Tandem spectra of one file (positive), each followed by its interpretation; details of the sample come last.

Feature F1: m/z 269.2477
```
69.0703=946 <C5H9+>
81.0700=401 <C6H9+>
83.0857=548 <C6H11+>
95.0856=518 <C7H11+>
97.0651=426 <C6H9O+>
109.1013=999 <C8H13+>
121.1011=406 <C9H13+>
123.1169=621 <C9H15+>
135.1170=318 <C10H15+>
137.1330=460 <C10H17+>
```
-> Level 3: related to FA 18:1, with -CH2 (-14.0157 Da). (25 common, 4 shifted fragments) Likely C17H32O2, observed as [M+H]+. Most simply one CH2 fewer (demethylated form or lower homolog), position undetermined. The scaffold is a hypothesis. Retention time: 5.6 min.

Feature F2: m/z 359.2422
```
55.0548=445 <C4H7+>
69.0703=253 <C5H9+>
79.0545=482 <C6H7+>
81.0701=257 <C6H9+>
83.0858=350 <C6H11+>
97.1013=999 <C7H13+>
107.0856=534 <C8H11+>
125.0963=883 <C8H13O+>
143.1066=224 <C8H15O2+>
359.2462=230 <precursor>
```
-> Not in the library, but it fragments like Bonactin (CCC(O)CC1CCC(C(C)C(=O)OC(C)CC2CCC(C(C)C(=O)O)O2)O1) offset by -42.0106 = -C2H2O. (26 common, 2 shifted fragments) That gives C19H34O6 ([M+H]+). Treat the relationship as a lead only. Retention time: 3.7 min.

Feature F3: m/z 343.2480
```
55.0548=413 <C4H7+>
57.0704=999 <C4H9+>
83.0857=358 <C6H11+>
95.0857=387 <C7H11+>
97.1012=792 <C7H13+>
107.0856=448 <C8H11+>
109.1013=796 <C8H13+>
125.0962=681 <C8H13O+>
127.1119=527
343.2484=548 <precursor>
```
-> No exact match. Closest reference: FA 18:2;O ([M+H]+ 297.2424), shifted by +46.0055 (+CH2O2). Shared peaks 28, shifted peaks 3. Formula C19H34O5, [M+H]+. The formula is firmer than the structure. Retention time: 4.9 min.

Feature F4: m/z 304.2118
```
86.0966=999 <C5H12N+>
98.0967=169 <C6H12N+>
99.0442=190 <C5H7O2+>
128.1071=643 <C7H14NO+>
132.1019=544 <C6H14NO2+>
144.1020=154 <C7H14NO2+>
174.1129=270 <C8H16NO3+>
251.1654=257 <C15H23O3+ (loss of 2 H2O + NH3)>
258.2067=598 <C14H28NO3+ (loss of CH2O2)>
304.2133=417 <precursor>
```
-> Ion C15H30NO5+, likely [M+H]+ of C15H29NO5; structure open. Likely class: Carboxylic acids and derivatives. Estimated probability 0.95. Retention time: 2.9 min.

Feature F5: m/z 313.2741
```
57.0705=567 <C4H9+>
71.0860=467 <C5H11+>
81.0699=315 <C6H9+>
83.0858=301 <C6H11+>
85.1014=263 <C6H13+>
95.0855=387 <C7H11+>
109.1014=370 <C8H13+>
277.2169=278
295.2267=542
313.2744=999 <precursor>
```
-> Composition C19H37O3+; not identified further. Estimated probability 1.00. Retention time: 5.1 min.

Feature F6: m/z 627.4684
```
57.0705=207 <C4H9+>
71.0858=175 <C5H11+>
85.1012=227 <C6H13+>
89.0598=999 <C4H9O2+>
91.8908=99
133.0862=470 <C6H13O3+>
177.1131=76 <C8H17O4+>
299.9685=70
333.9411=74
477.1988=68
```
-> Ion C32H67O11+, likely [M+H]+ of C32H66O11; structure open. Likely class: Organooxygen compounds. Estimated probability 0.95. Retention time: 5.8 min.
Candidates for C32H66O11 [M+H]+, with the chance of each: CCCCCCCCCCCCOCCOCCOCCOCCOCCOCCOCCOCCOCCOCCO, p=0.50; CC(C)CC(C)CC(CC(C)C)OCCOCCOCCOCCOCCOCCOCCOCCOCCOCCO, p=0.05; something else, p=0.45

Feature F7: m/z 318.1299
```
81.0338=158 <C5H5O+>
95.0605=410 <C5H7N2+>
110.0714=233 <C5H8N3+>
156.0363=230
156.0771=340 <C6H10N3O2+>
190.0976=999 <C10H12N3O+>
220.1080=155 <C11H14N3O2+ (loss of CH6O5)>
228.0572=602
238.1190=591 <C11H16N3O3+ (loss of CH4O4)>
282.1095=185 <C12H16N3O5+ (loss of 2 H2O)>
```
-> Ion C12H20N3O7+, likely [M+H]+ of C12H19N3O7; structure open. Likely class: Carboxylic acids and derivatives. Estimated probability 0.95. Retention time: 0.3 min.
Candidates for C12H19N3O7 [M+H]+, with the chance of each: <small>D</small>-Fructose-<small>L</small>-histidine, O=C(O)C(Cc1cnc[nH]1)NCC(=O)C(O)C(O)C(O)CO, p=0.19; N-(1-Deoxy-1-fructosyl)histidine, O=C(O)C(Cc1c[nH]cn1)NCC1(O)OC(CO)C(O)C1O, p=0.12; O=C(O)C(Cc1cnc[nH]1)NCC1(O)OCC(O)C(O)C1O, p=0.05; something else, p=0.64

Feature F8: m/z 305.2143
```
57.0704=70 <C4H9+>
69.0703=228 <C5H9+>
81.0703=115 <C6H9+>
83.0857=159 <C6H11+>
95.0854=126 <C7H11+>
97.1012=101 <C7H13+>
107.0855=68 <C8H11+>
109.1012=80 <C8H13+>
121.1010=66 <C9H13+>
287.2040=999 <C16H31O2S+ (loss of H2O)>
```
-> Ion C16H33O3S+, likely [M+H]+ of C16H32O3S; structure open. Estimated probability 0.95. Retention time: 4.6 min.

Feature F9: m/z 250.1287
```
72.0811=228
84.0809=64 <C5H10N+>
118.0864=71
131.0578=91
150.0917=67 <C9H12NO+>
168.1022=146 <C9H14NO2+ (loss of CH6O4)>
186.1126=999 <C9H16NO3+ (loss of CH2O2 + H2O)>
204.1230=284 <C9H18NO4+ (loss of CH2O2)>
214.1075=308 <C10H16NO4+ (loss of 2 H2O)>
232.1182=899 <C10H18NO5+ (loss of H2O)>
```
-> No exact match. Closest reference: a known compound, CC(C)CC(NC(C=O)C(O)C(O)C(O)CO)C(=O)O ([M+H]+ 294.1547), shifted by -44.0262 (-C2H4O). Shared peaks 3, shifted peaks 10. Formula C10H19NO6, [M+H]+. The link is tentative. Retention time: 0.3 min.

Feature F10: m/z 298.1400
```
69.0577=72
70.0655=130 <C4H8N+>
110.0713=91 <C5H8N3+>
112.0869=87 <C5H10N3+>
166.0726=123
206.0818=185 <C11H12NO3+ (loss of C2H8N2O2)>
224.0923=236 <C11H14NO4+ (loss of C2H6N2O)>
252.1343=220 <C12H18N3O3+ (loss of CH2O2)>
252.1715=64
298.1402=999 <precursor>
```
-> Tentative composition C13H20N3O5+. Estimated probability 0.61. Retention time: 0.4 min.
Candidates for C13H19N3O5 [M+H]+, with the chance of each: O=C(O)CCCCCC(=O)NC(Cc1cnc[nH]1)C(=O)O (in silico), p=0.16; something else, p=0.84

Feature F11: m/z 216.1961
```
62.0605=999 <C2H8NO+>
71.0860=144 <C5H11+>
81.0701=53 <C6H9+>
85.1014=63 <C6H13+>
112.0462=51
145.1223=57 <C8H17O2+ (loss of C4H9N)>
187.9000=51
196.8172=55
199.1693=184 <C12H23O2+ (loss of NH3)>
216.1966=102 <precursor>
```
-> Composition C12H26NO2+; not identified further. Estimated probability 1.00. Retention time: 4.2 min.

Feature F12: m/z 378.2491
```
55.0548=80 <C4H7+>
59.0497=999 <C3H7O+>
71.0495=21
83.0493=123 <C5H7O+>
85.0650=24
99.0441=27
101.0598=126 <C5H9O2+>
107.0855=34
109.0650=27
343.2107=48
```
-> Ion C18H36NO7+, likely [M+NH4]+ of C18H32O7; structure open. Estimated probability 0.96. Retention time: 3.4 min.

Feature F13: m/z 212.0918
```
106.0653=191 <C7H8N+>
107.0494=191 <C7H7O+>
134.0601=758 <C8H8NO+ (loss of C2H6O3)>
162.0551=999 <C9H8NO2+ (loss of CH6O2)>
163.0394=208 <C9H7O3+ (loss of CH7NO)>
166.0857=171 <C9H12NO2+ (loss of CH2O2)>
167.0707=306 <C9H11O3+ (loss of CH3NO)>
194.0814=629 <C10H12NO3+ (loss of H2O)>
195.0771=407
212.0909=541 <precursor>
```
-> Composition C10H14NO4+; not identified further. Estimated probability 1.00. Retention time: 0.4 min.

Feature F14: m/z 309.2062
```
71.0860=273 <C5H11+>
93.0700=331 <C7H9+>
95.0856=329 <C7H11+>
99.0442=435 <C5H7O2+>
107.0859=345 <C8H11+>
121.1016=263 <C9H13+>
123.0806=252
193.1227=999 <C12H17O2+>
291.1950=547 <C18H27O3+ (loss of H2O)>
309.2051=412 <precursor>
```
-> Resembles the [M+H-H2O]+ spectrum of FA 18:3;O2 (m/z 293.2111); the precursor differs by +O. (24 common, 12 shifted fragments) That gives C18H29O4+. Treat the relationship as a lead only. Retention time: 4.2 min.

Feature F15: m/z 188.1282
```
59.0496=63 <C3H7O+>
73.0526=118
74.0603=118 <C3H8NO+>
86.0602=111 <C4H8NO+>
86.0965=148 <C5H12N+>
99.0441=79
132.0657=68
142.1228=999 <C8H16NO+ (loss of CH2O2)>
160.1337=55
188.1280=95 <precursor>
```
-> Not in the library, but it fragments like 2-methyl-2-(piperidin-1-yl)propanoic acid (CC(C)(C(=O)O)N1CCCCC1) offset by +15.9949 = +O. (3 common, 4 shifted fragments) So [M+H]+ of C9H17NO3. The link is tentative. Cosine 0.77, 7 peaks. Retention time: 0.4 min.

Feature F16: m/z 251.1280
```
93.0699=959 <C7H9+>
109.0649=999 <C7H9O+>
111.0805=463 <C7H11O+>
123.0805=810
133.1013=745 <C10H13+>
151.0756=488 <C9H11O2+>
169.0861=752 <C9H13O3+ (loss of C5H6O)>
169.1224=780 <C10H17O2+ (loss of C4H2O2)>
233.1178=495 <C14H17O3+ (loss of H2O)>
251.1268=492 <precursor>
```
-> Composition C14H19O4+; not identified further. Estimated probability 1.00. Retention time: 2.9 min.

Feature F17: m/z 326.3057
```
62.0605=999 <C2H8NO+>
67.0548=65 <C5H7+>
80.8974=49
91.8893=65
95.0854=67 <C7H11+>
166.9700=52
259.1147=59
274.1629=62
326.3058=166 <precursor>
```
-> [M+H]+ of NAE 18:1, C20H39NO2 (rule-based lipid annotation). Double-bond position and branching are not determined. Retention time: 6.2 min.

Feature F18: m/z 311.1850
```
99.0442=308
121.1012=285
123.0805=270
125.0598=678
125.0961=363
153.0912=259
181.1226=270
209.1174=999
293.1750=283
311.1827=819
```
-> No annotation. Retention time: 3.0 min.

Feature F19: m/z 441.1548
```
97.1012=190 <C7H13+>
125.0964=211 <C8H13O+>
133.1010=199 <C10H13+>
151.0757=540 <C9H11O2+>
291.1014=208 <C19H15O3+>
303.1015=179 <C20H15O3+>
319.0973=198 <C20H15O4+>
322.1203=357 <C20H18O4+•>
334.1200=263 <C21H18O4+•>
352.1307=999 <C21H20O5+•>
```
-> Tentative composition C24H25O8+. Estimated probability 0.56. Retention time: 4.1 min.

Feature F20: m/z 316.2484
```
60.0813=116 <C3H10N+>
85.0286=999 <C4H5O2+>
95.0855=54 <C7H11+>
99.0444=63 <C5H7O2+>
107.0854=70 <C8H11+>
111.0804=130 <C7H11O+>
235.1327=53
253.1445=107
257.1763=94
316.2481=508 <precursor>
```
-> Level 3: CAR 10:0 | C17H33NO4 | [M+H]+. Branching and the place of the chain on the backbone are not determined. Retention time: 4.1 min.

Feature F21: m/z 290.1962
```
72.0812=999 <C4H10N+>
95.0855=278 <C7H11+>
114.0915=688 <C6H12NO+>
118.0864=666 <C5H12NO2+>
130.0864=201 <C6H12NO2+>
160.0970=414 <C7H14NO3+>
209.1542=196 <C13H21O2+ (loss of CH7NO3)>
244.1909=521 <C13H26NO3+ (loss of CH2O2)>
254.1749=214 <C14H24NO3+ (loss of 2 H2O)>
290.1965=324 <precursor>
```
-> Ion C14H28NO5+, likely [M+H]+ of C14H27NO5; structure open. Likely class: Carboxylic acids and derivatives. Estimated probability 0.96. Retention time: 2.6 min.

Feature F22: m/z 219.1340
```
60.0449=999 <C2H6NO+>
83.0494=56
85.0288=101
86.0966=731 <C5H12N+>
87.0557=77 <C3H7N2O+>
95.0495=83
132.1020=805 <C6H14NO2+ (loss of C3H5NO2)>
137.0601=75
173.1284=586 <C8H17N2O2+ (loss of CH2O2)>
219.1351=144 <precursor>
```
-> Putatively Serylleucine (C9H18N2O4, [M+H]+): CC(C)CC(NC(=O)C(N)CO)C(=O)O No standard was run, so an isomer is possible. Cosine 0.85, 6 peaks. Retention time: 0.5 min.

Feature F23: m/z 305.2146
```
69.0703=187 <C5H9+>
81.0701=111 <C6H9+>
83.0858=97 <C6H11+>
93.0700=82 <C7H9+>
95.0856=106 <C7H11+>
97.1012=108 <C7H13+>
109.1012=75 <C8H13+>
121.1010=57 <C9H13+>
273.1886=999 <C15H29O2S+ (loss of CH4O)>
305.2131=69 <precursor>
```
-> Tentative composition C16H33O3S+. Estimated probability 0.51. Retention time: 5.1 min.

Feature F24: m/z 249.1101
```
93.0701=97 <C7H9+>
99.0442=107 <C5H7O2+>
105.0698=93 <C8H9+>
107.0858=125 <C8H11+>
109.0648=110 <C7H9O+>
121.1012=93 <C9H13+>
145.1013=99 <C11H13+>
189.1281=107
231.1385=104
249.1105=999 <precursor>
```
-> Ion C12H18NaO4+, likely [M+Na]+ of C12H18O4; structure open. Estimated probability 0.91. Retention time: 3.5 min.

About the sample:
Species: Homo sapiens
Acquired on: Q Exactive
Material: skin swab
Title: Pharm vs Control Skin study
